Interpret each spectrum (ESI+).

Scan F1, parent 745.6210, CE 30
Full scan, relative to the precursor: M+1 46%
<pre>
ion 586.5920: 100 = C40H76NO+
ion 604.6040: 96
ion 250.2521: 59 = C17H32N+
ion 340.2927: 27
ion 339.2908: 26
ion 328.2928: 17
ion 378.3728: 17 = C25H48NO+
ion 327.2905: 11 = C23H37N+•
ion 83.0854: 9 = C6H11+
ion 587.6006: 7
</pre>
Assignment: C42H86N2O6P+; most likely C42H85N2O6P as [M+H]+. No structure assigned. Class: Organic phosphoric acids and derivatives. (p = 0.98). Eluted at 16.9 min.

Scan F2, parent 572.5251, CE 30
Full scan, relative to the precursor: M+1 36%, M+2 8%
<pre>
ion 113.0595: 100 = C6H9O2+
ion 173.0806: 42 = C8H13O4+
ion 83.0489: 19 = C5H7O+
ion 85.0646: 13 = C5H9O+
ion 112.0753: 5
ion 95.0490: 4
</pre>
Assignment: Best ion formula, uncertain: C34H70NO5+. (p = 0.62). Eluted at 17.0 min.

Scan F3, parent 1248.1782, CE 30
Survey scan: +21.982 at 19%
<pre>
ion 250.2528: 100 = C17H32N+
ion 588.5711: 25
ion 238.2528: 22 = C16H32N+
ion 606.5815: 17
ion 268.2630: 14 = C17H34NO+
ion 576.5708: 8
ion 251.2583: 4
ion 356.3514: 4 = C22H46NO2+
</pre>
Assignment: The ion is C78H155N2O8+. (p = 0.96). Eluted at 17.2 min.

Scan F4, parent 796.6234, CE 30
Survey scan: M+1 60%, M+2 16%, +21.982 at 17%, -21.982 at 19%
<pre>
ion 184.0740: 100 = C5H15NO4P+
ion 421.6658: 57
ion 95.0855: 55 = C7H11+
ion 726.5372: 50
ion 717.3095: 48
ion 152.8975: 40
</pre>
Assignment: ether phosphatidylcholine; PC O-38:4; C46H86NO7P; [M+H]+. Eluted at 17.0 min.

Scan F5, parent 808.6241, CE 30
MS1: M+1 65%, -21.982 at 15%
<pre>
ion 121.1010: 100 = C9H13+
ion 95.0854: 96 = C7H11+
ion 109.1011: 87 = C8H13+
ion 258.1150: 87
ion 184.0736: 76 = C5H15NO4P+
ion 149.1329: 73 = C11H17+
ion 135.1169: 56 = C10H15+
ion 300.1599: 54
ion 107.0857: 50 = C8H11+
ion 368.2201: 44
</pre>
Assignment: Precursor ion composition C47H87NO7P+; no structure assigned. Eluted at 17.1 min.

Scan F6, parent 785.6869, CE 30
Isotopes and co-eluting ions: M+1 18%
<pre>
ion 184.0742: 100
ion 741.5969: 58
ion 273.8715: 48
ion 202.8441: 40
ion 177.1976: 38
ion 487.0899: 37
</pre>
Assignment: Not annotated. Eluted at 17.2 min.

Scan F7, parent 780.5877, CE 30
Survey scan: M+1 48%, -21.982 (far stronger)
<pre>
ion 737.5457: 100 = C41H79NaO7P+
ion 164.0079: 72 = C2H8NNaO4P+
ion 617.5851: 63 = C41H77O3+
ion 780.5916: 47 = precursor
ion 120.9657: 36
ion 639.5682: 31 = C41H76NaO3+
ion 118.1225: 28 = C6H16NO+
ion 85.1012: 15 = C6H13+
ion 657.5757: 10
ion 145.9975: 9 = C2H6NNaO3P+
</pre>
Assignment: The ion is C43H84NNaO7P+. This ion alone may not settle the call. (p = 0.96). Eluted at 17.0 min.

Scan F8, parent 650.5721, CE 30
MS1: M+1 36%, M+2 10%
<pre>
ion 353.3049: 100 = C22H41O3+
ion 337.2738: 81 = C21H37O3+
ion 615.5309: 49
ion 95.0856: 22 = C7H11+
ion 81.0698: 19 = C6H9+
ion 109.1012: 13 = C8H13+
ion 97.1010: 11 = C7H13+
ion 83.0859: 11 = C6H11+
ion 327.2873: 11
ion 121.1009: 10 = C9H13+
</pre>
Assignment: Fragments are those of a diacylglycerol. Mass fits DG 18:2_19:1, C40H72O5, as [M+NH4]+. Eluted at 17.0 min.

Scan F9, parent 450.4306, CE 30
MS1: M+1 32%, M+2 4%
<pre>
ion 368.3522: 100 = C23H46NO2+
ion 311.2949: 10
ion 88.1121: 6 = C5H14N+
ion 369.3592: 5
ion 450.4283: 4 = precursor
ion 102.0916: 3
</pre>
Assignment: The ion is C29H56NO2+. (p = 0.97). Eluted at 17.1 min.

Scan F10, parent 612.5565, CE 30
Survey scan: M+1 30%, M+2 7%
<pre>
ion 313.2736: 100 = C19H37O3+
ion 339.2888: 88 = C21H39O3+
ion 577.5182: 70 = C37H69O4+
ion 353.3046: 30 = C22H41O3+
ion 299.2575: 22 = C18H35O3+
ion 325.2739: 16 = C20H37O3+
ion 327.2899: 14
ion 95.0855: 14 = C7H11+
ion 109.1008: 12 = C8H13+
ion 69.0697: 9 = C5H9+
</pre>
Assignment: Head-group and chain ions give diacylglycerol: DG 16:0_18:1, C37H70O5, [M+NH4]+. Chain lengths come from the fragments; sn-positions and double-bond positions are open. Eluted at 17.0 min.

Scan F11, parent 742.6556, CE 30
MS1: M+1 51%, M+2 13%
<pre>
ion 113.0595: 100 = C6H9O2+
ion 173.0806: 40 = C8H13O4+
ion 83.0490: 20 = C5H7O+
ion 85.0647: 13 = C5H9O+
ion 95.0489: 11 = C6H7O+
ion 517.5334: 4
</pre>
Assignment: Level 4: C44H88NO7+. Eluted at 17.2 min.

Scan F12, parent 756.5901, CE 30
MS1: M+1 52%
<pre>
ion 365.3047: 100 = C23H41O3+
ion 392.2921: 22 = C20H43NO4P+
ion 95.0854: 9 = C7H11+
ion 81.0698: 9 = C6H9+
ion 294.3146: 9 = C20H40N+
ion 109.1009: 7 = C8H13+
ion 366.3082: 6
ion 121.1010: 6 = C9H13+
ion 307.2988: 5 = C21H39O+
ion 97.1009: 5 = C7H13+
</pre>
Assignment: C43H83NO7P+; most likely C43H82NO7P as [M+H]+. No structure assigned. (p = 1.00). Eluted at 16.8 min.

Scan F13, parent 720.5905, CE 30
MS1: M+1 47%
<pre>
ion 579.5707: 100 = C38H75O3+
ion 85.1011: 42 = C6H13+
ion 296.2952: 10 = C19H38NO+
ion 580.5732: 8
ion 99.1165: 8 = C7H15+
ion 113.1324: 4 = C8H17+
ion 127.1483: 4 = C9H19+
ion 95.0855: 4
</pre>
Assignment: The ion is C40H83NO7P+. (p = 0.98). Eluted at 17.2 min.

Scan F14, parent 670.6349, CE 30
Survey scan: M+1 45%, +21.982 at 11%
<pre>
ion 652.6238: 100 = C41H82NO4+
ion 268.2632: 87 = C17H34NO+
ion 286.2735: 39 = C17H36NO2+
ion 250.2527: 38 = C17H32N+
ion 634.6157: 26
ion 251.2351: 15
ion 653.6235: 9
ion 238.2531: 9 = C16H32N+
ion 384.3862: 6
ion 304.2866: 5
</pre>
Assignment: C41H84NO5+; most likely C41H83NO5 as [M+H]+. No structure assigned. (p = 0.99). Eluted at 17.0 min.

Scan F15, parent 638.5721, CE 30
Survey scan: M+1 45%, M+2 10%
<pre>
ion 339.2892: 100 = C21H39O3+
ion 603.5343: 26 = C39H71O4+
ion 95.0854: 6 = C7H11+
ion 265.2522: 5 = C18H33O+
ion 109.1009: 5 = C8H13+
ion 97.1009: 5 = C7H13+
ion 83.0854: 5 = C6H11+
ion 340.2931: 5
ion 135.1167: 4 = C10H15+
ion 81.0698: 4
</pre>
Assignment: Fragments are those of a diacylglycerol. Mass fits DG 18:1_18:1, C39H72O5, as [M+NH4]+. Chain lengths come from the fragments; sn-positions and double-bond positions are open. Eluted at 17.0 min.

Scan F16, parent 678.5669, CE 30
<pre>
ion 379.2833: 100 = C23H39O4+
ion 381.3004: 65
ion 383.3152: 30 = C23H43O4+
ion 95.0852: 30 = C7H11+
ion 109.1012: 27 = C8H13+
ion 559.4723: 19 = C36H63O4+
ion 149.1331: 16 = C11H17+
ion 554.1854: 15
ion 81.0696: 15 = C6H9+
ion 121.1008: 14 = C9H13+
</pre>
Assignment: C41H76NO6+; most likely C41H72O6 as [M+NH4]+. No structure assigned. (p = 0.94). Eluted at 17.0 min.

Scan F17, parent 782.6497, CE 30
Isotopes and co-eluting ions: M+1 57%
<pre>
ion 250.2528: 100 = C17H32N+
ion 602.5873: 20 = C40H76NO2+
ion 238.2528: 19 = C16H32N+
ion 604.6029: 8 = C40H78NO2+
ion 268.2633: 8 = C17H34NO+
ion 590.5870: 4 = C39H76NO2+
ion 620.5995: 4
ion 251.2587: 3
ion 370.3687: 3
</pre>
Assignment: C46H88NO8+; most likely C46H87NO8 as [M+H]+. No structure assigned. (p = 0.98). Eluted at 16.8 min.

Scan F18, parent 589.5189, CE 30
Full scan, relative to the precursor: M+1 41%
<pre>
ion 589.5202: 100 = precursor
ion 95.0852: 42 = C7H11+
ion 81.0698: 38 = C6H9+
ion 83.0853: 33 = C6H11+
ion 69.0697: 29 = C5H9+
ion 109.1007: 27 = C8H13+
ion 97.1009: 27 = C7H13+
ion 135.1164: 24 = C10H15+
ion 121.1010: 20 = C9H13+
ion 149.1326: 18 = C11H17+
</pre>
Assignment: The ion is C38H69O4+. (p = 0.99). Eluted at 16.8 min.

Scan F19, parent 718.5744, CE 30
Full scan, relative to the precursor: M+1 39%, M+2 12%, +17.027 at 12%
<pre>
ion 327.2893: 100 = C20H39O3+
ion 392.2933: 17 = C27H38NO+
ion 85.1012: 7 = C6H13+
ion 577.5483: 7
ion 294.3153: 6 = C20H40N+
ion 95.0855: 6 = C7H11+
ion 328.2936: 6
ion 83.0856: 5 = C6H11+
ion 109.1010: 5 = C8H13+
ion 88.1124: 4 = C5H14N+
</pre>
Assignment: C40H81NO7P+; most likely C40H80NO7P as [M+H]+. No structure assigned. Class: Glycerophospholipids. (p = 0.98). Eluted at 17.1 min.

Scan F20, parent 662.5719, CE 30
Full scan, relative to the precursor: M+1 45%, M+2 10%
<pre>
ion 341.3049: 100 = C21H41O3+
ion 495.2650: 29
ion 203.1792: 19 = C15H23+
ion 551.3279: 18
ion 269.2261: 16 = C20H29+
ion 361.2751: 14 = C26H35N+•
ion 287.2357: 12 = C20H31O+
ion 95.0853: 11 = C7H11+
ion 133.1013: 8 = C10H13+
ion 119.0856: 7 = C9H11+
</pre>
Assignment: Lipid: DG 18:0_20:4 (C41H72O5, [M+NH4]+). Double-bond positions are not determined. Eluted at 17.1 min.

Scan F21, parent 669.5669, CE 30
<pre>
ion 111.0438: 100 = C6H7O2+
ion 250.2524: 86
ion 129.0544: 49 = C6H9O3+
ion 95.0854: 32 = C7H11+
ion 109.1007: 17 = C8H13+
ion 81.0336: 16 = C5H5O+
ion 588.5776: 15
ion 385.2923: 15
ion 71.0856: 15 = C5H11+
ion 413.3245: 13 = C24H45O5+
</pre>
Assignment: C40H77O7+; most likely C40H76O7 as [M+H]+. No structure assigned. (p = 0.95). Eluted at 17.3 min.

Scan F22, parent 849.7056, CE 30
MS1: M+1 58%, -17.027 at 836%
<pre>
ion 184.0732: 100 = C5H15NO4P+
</pre>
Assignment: The ion is C47H98N2O8P+. (p = 0.95). Eluted at 17.0 min.

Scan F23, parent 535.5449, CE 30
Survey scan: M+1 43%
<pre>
ion 71.0854: 100 = C5H11+
ion 85.1012: 61 = C6H13+
ion 57.0699: 58 = C4H9+
ion 59.0605: 52
ion 97.1012: 51 = C7H13+
ion 83.0855: 44 = C6H11+
ion 135.1167: 39 = C10H15+
ion 149.1325: 34 = C11H17+
ion 95.0856: 31 = C7H11+
ion 69.0701: 29 = C5H9+
</pre>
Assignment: Precursor ion composition C36H71O2+; no structure assigned. Eluted at 17.3 min.

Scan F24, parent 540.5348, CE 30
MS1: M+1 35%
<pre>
ion 540.5346: 100 = precursor
ion 256.2632: 32 = C16H34NO+
ion 311.2940: 25 = C20H39O2+
ion 284.2946: 14 = C18H38NO+
ion 283.2638: 13
ion 89.0593: 7
ion 60.0596: 6
ion 133.0857: 6
ion 327.2013: 2
ion 257.2660: 2
</pre>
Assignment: The ion is C34H70NO3+. (p = 0.99). Eluted at 16.8 min.

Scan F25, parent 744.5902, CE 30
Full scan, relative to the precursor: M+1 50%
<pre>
ion 339.2890: 100 = C21H39O3+
ion 353.3046: 91 = C22H41O3+
ion 406.3079: 20 = C21H45NO4P+
ion 392.2921: 18 = C20H43NO4P+
ion 95.0853: 13 = C7H11+
ion 97.1009: 10 = C7H13+
ion 83.0854: 9 = C6H11+
ion 109.1008: 9 = C8H13+
ion 81.0697: 9 = C6H9+
ion 135.1166: 9 = C10H15+
</pre>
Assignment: C42H83NO7P+; most likely C42H82NO7P as [M+H]+. No structure assigned. (p = 0.99). Eluted at 17.2 min.

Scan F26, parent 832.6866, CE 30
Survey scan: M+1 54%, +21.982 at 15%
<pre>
ion 652.6238: 100 = C41H82NO4+
ion 268.2634: 53 = C17H34NO+
ion 250.2530: 22 = C17H32N+
ion 286.2742: 22 = C17H36NO2+
ion 634.6136: 21 = C41H80NO3+
ion 653.6263: 9
ion 670.6334: 9 = C41H84NO5+
ion 251.2351: 8
ion 384.3828: 5 = C24H50NO2+
ion 616.5999: 4
</pre>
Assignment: C47H94NO10+; most likely C47H93NO10 as [M+H]+. No structure assigned. Class: Sphingolipids. (p = 0.99). Eluted at 16.9 min.

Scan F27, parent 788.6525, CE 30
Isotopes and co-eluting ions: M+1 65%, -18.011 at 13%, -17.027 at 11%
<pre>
ion 184.0731: 100 = C5H15NO4P+
ion 185.0770: 7
ion 86.0964: 3
</pre>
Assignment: [M+H]+ of PC O-37:1, C45H90NO7P (rule-based lipid annotation). Sum composition; the individual chains are not resolved. Eluted at 17.3 min.

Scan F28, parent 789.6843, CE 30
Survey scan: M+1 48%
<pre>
ion 184.0731: 100 = C5H15NO4P+
</pre>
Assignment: C45H94N2O6P+; most likely C45H93N2O6P as [M+H]+. No structure assigned. (p = 0.97). Eluted at 17.2 min.

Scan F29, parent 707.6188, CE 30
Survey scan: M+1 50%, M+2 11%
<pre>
ion 113.0595: 100 = C6H9O2+
ion 517.5359: 86
ion 95.0491: 52 = C6H7O+
ion 97.1008: 41 = C7H13+
ion 95.0854: 39 = C7H11+
ion 83.0855: 33 = C6H11+
ion 499.5235: 31 = C36H67+
ion 81.0699: 27 = C6H9+
ion 629.5870: 26 = C42H77O3+
ion 111.1171: 24 = C8H15+
</pre>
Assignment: The ion is C44H83O6+. (p = 0.96). Eluted at 17.2 min.

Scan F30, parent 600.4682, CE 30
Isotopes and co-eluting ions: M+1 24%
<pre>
ion 133.0859: 100 = C6H13O3+
ion 89.0595: 92 = C4H9O2+
ion 88.1121: 59
ion 177.1127: 41 = C8H17O4+
</pre>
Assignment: The ion is C30H66NO10+. (p = 1.00). Eluted at 17.3 min.

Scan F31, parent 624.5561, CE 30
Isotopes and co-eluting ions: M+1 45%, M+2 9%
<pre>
ion 589.5184: 100 = C38H69O4+
ion 339.2890: 70 = C21H39O3+
ion 325.2727: 63 = C20H37O3+
ion 268.2634: 52 = C17H34NO+
ion 286.2745: 32 = C17H36NO2+
ion 250.2518: 23 = C17H32N+
ion 606.5767: 22
ion 95.0852: 22 = C7H11+
ion 251.2373: 19 = C17H31O+
ion 109.1012: 17 = C8H13+
</pre>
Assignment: The ion is C38H74NO5+. (p = 1.00). Eluted at 16.7 min.

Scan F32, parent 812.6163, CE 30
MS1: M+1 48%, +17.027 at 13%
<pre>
ion 671.5976: 100 = C44H79O4+
ion 88.1119: 76 = C5H14N+
ion 672.6036: 13
ion 95.0854: 9 = C7H11+
ion 93.0697: 8 = C7H9+
ion 184.0737: 7 = C5H15NO4P+
ion 109.1009: 6 = C8H13+
ion 332.2968: 6
ion 163.1483: 6 = C12H19+
ion 121.1009: 6 = C9H13+
</pre>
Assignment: The ion is C46H87NO8P+. (p = 1.00). Eluted at 17.2 min.

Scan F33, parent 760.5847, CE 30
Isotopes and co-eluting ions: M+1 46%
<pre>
ion 619.5658: 100 = C40H75O4+
ion 620.5695: 8
ion 95.0853: 8 = C7H11+
ion 109.1009: 7 = C8H13+
ion 97.1009: 6 = C7H13+
ion 83.0854: 6 = C6H11+
ion 81.0698: 5 = C6H9+
ion 111.1166: 4
ion 322.3110: 3
ion 123.1166: 3
</pre>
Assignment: phosphatidylethanolamine; PE 37:1; C42H82NO8P; [M+H]+. Eluted at 16.8 min.

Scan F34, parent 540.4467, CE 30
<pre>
ion 256.2637: 100 = C16H34NO+
ion 311.2939: 78
ion 133.0861: 52
ion 89.0595: 35
ion 283.2647: 27
ion 284.2954: 25
ion 60.0597: 15
ion 177.1122: 15
ion 62.0806: 11
</pre>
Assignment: The ion is C28H62NO8+. (p = 0.97). Eluted at 16.8 min.

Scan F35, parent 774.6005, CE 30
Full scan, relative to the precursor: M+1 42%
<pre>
ion 633.5817: 100 = C41H77O4+
ion 634.5861: 11
ion 95.0853: 9 = C7H11+
ion 184.0733: 9 = C5H15NO4P+
ion 109.1008: 7 = C8H13+
ion 83.0854: 6 = C6H11+
ion 97.1010: 6 = C7H13+
ion 111.1166: 3
ion 85.1009: 3
ion 265.2517: 3
</pre>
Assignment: The ion is C43H85NO8P+. Class: Glycerophospholipids. (p = 1.00). Eluted at 17.1 min.

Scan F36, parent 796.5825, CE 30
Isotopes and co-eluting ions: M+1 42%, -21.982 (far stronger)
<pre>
ion 250.2529: 100 = C17H32N+
ion 616.6024: 21 = C41H78NO2+
ion 238.2529: 17 = C16H32N+
ion 618.6190: 9
ion 268.2631: 8 = C17H34NO+
ion 164.0082: 7 = C2H8NNaO4P+
ion 655.5614: 5 = C41H76NaO4+
ion 633.5826: 5
ion 634.6133: 5 = C41H80NO3+
ion 604.6038: 4
</pre>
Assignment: Lipid PE 38:1 (C43H84NO8P, [M+Na]+); chains and positions are not fixed. This ion alone may not settle the call. (p = 0.92). Eluted at 17.2 min.

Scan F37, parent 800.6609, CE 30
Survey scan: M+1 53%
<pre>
ion 250.2527: 100 = C17H32N+
ion 602.5869: 26 = C40H76NO2+
ion 238.2528: 20 = C16H32N+
ion 184.0732: 17 = C9H12O4+•
ion 268.2628: 11 = C17H34NO+
ion 620.5968: 7 = C40H78NO3+
ion 590.5847: 6 = C39H76NO2+
ion 604.6047: 6
ion 370.3676: 4
ion 251.2555: 3
</pre>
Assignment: Lipid HexCer 40:1;O3 (C46H89NO9, [M+H]+); chains and positions are not fixed. (p = 0.95). Eluted at 16.8 min.

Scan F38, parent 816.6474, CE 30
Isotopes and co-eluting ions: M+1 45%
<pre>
ion 184.0734: 100 = C5H15NO4P+
ion 86.0963: 3
</pre>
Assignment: C46H91NO8P+; most likely C46H90NO8P as [M+H]+. No structure assigned. Class: Glycerophospholipids. (p = 0.99). Eluted at 16.8 min.

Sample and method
Species: Caenorhabditis elegans
Mass spectrometer: Thermo Orbitrap ID-X Tribrid
Method: positive mode lipidomics, C18
Time: day 1 adult
Medium: NGM plates with OP50, 51 mM NaCl
Genotype: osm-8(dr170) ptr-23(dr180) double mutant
Material: whole worms (day 1 adults)
This injection: sample source: C.Elegans tissue
Title: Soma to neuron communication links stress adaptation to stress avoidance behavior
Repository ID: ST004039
